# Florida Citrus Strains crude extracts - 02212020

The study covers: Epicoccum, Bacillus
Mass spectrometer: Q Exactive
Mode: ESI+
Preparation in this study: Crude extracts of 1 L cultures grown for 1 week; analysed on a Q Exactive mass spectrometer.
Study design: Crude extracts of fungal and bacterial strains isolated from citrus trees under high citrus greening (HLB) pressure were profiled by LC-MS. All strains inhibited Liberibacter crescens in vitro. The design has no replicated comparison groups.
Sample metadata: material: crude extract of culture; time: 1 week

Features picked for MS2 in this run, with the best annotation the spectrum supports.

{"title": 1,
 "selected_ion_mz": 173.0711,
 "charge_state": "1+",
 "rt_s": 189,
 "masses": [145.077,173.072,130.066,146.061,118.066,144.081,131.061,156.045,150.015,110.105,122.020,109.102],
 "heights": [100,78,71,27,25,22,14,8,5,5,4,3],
 "label": ["C9H9N2+","C10H9N2O+ precursor","C9H8N+","C9H8NO+","C8H8N+","","C8H7N2+","C10H6NO+","","","",""]}
ID: Ion formula C10H9N2O+; adduct and structure open. Confidence 1.00.

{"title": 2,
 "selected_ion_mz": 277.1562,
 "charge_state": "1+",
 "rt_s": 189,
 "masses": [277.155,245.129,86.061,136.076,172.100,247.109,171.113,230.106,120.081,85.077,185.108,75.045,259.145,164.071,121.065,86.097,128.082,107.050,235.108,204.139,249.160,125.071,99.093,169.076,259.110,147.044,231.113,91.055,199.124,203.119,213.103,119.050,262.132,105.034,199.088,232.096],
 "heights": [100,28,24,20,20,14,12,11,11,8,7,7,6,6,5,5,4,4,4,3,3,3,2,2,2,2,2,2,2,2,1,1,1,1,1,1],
 "label": ["C15H21N2O3+ precursor","C14H17N2O2+","C4H8NO+","C8H10NO+","C11H12N2+•","C13H15N2O3+","C8H15N2O2+","C13H14N2O2+•","C8H10N+","C4H9N2+","C12H13N2+","C3H7O2+","C15H19N2O2+","C9H10NO2+","C8H9O+","C5H12N+","","C7H7O+","C12H15N2O3+","C13H18NO+","C14H21N2O2+","C6H9N2O+","C5H11N2+","","","C9H7O2+","C13H15N2O2+","C7H7+","C13H15N2+","C12H15N2O+","C13H13N2O+","C8H7O+","","","",""]}
ID: Tentative composition C15H21N2O3+. Confidence 0.59.
Structure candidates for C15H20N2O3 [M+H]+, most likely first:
  Cyclo(Tyr-Leu), CC(C)CC1NC(=O)C(Cc2ccc(O)cc2)NC1=O 0.15
  CCC(C)C1NC(=O)C(Cc2ccc(O)cc2)NC1=O 0.08
  something else 0.77

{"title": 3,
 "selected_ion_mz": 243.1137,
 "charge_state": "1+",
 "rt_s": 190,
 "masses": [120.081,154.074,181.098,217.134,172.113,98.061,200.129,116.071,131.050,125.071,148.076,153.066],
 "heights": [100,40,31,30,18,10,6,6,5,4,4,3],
 "label": ["C8H10N+","C7H10N2O2+•","","","C12H14N+","C5H8NO+","","C5H10NO2+","C9H7O+","C6H9N2O+","",""]}
ID: Ion formula C14H15N2O2+; adduct and structure open. Confidence 0.98.

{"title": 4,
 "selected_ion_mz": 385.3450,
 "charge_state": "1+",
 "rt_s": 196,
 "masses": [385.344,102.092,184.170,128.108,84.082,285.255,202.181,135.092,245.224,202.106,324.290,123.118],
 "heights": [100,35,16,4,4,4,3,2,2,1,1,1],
 "label": ["C22H45N2O3+ precursor","C5H12NO+","C11H22NO+","C7H14NO+","C5H10N+","C16H33N2O2+","C11H24NO2+","C8H11N2+","C13H29N2O2+","","",""]}
ID: Likely formula C22H44N2O3 ([M+H]+, ion C22H45N2O3+). Confidence 0.96.

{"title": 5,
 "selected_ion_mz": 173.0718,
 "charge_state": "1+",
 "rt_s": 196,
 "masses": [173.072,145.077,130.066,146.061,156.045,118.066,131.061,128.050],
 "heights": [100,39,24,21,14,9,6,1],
 "label": ["C10H9N2O+ precursor","C9H9N2+","C9H8N+","C9H8NO+","C10H6NO+","C8H8N+","C8H7N2+",""]}
ID: Ion formula C10H9N2O+; adduct and structure open. Confidence 1.00.

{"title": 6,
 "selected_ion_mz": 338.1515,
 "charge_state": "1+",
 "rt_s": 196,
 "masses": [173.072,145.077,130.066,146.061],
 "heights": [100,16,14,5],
 "label": ["C10H9N2O+","C9H9N2+","C9H8N+","C9H8NO+"]}
ID: Formula C19H19N3O3 ([M+H]+), rings plus double bonds: 12. No structure assigned.

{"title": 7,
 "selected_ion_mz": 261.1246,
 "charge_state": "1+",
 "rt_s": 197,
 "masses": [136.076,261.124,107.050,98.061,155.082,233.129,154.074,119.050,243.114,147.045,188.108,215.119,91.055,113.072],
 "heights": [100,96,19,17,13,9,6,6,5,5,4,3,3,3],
 "label": ["C8H10NO+","C14H17N2O3+ precursor","C7H7O+","C5H8NO+","C7H11N2O2+","C13H17N2O2+","","C8H7O+","","C9H7O2+","C12H14NO+","","","C5H9N2O+"]}
ID: Formula C14H16N2O3, ion [M+H]+. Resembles cyclo(tyrosyl-prolyl) (O=C1C(Cc2ccc(O)cc2)N=C(O)C2CCCN12) but not peak for peak; possibly an isomer.

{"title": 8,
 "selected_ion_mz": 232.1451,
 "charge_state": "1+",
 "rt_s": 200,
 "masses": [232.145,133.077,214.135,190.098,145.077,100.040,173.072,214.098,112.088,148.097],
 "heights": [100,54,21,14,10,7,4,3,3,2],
 "label": ["C13H18N3O+ precursor","C8H9N2+","C13H16N3+","C10H12N3O+","C9H9N2+","","C10H9N2O+","","C5H10N3+",""]}
ID: Likely formula C13H17N3O ([M+H]+, ion C13H18N3O+). Confidence 0.81.
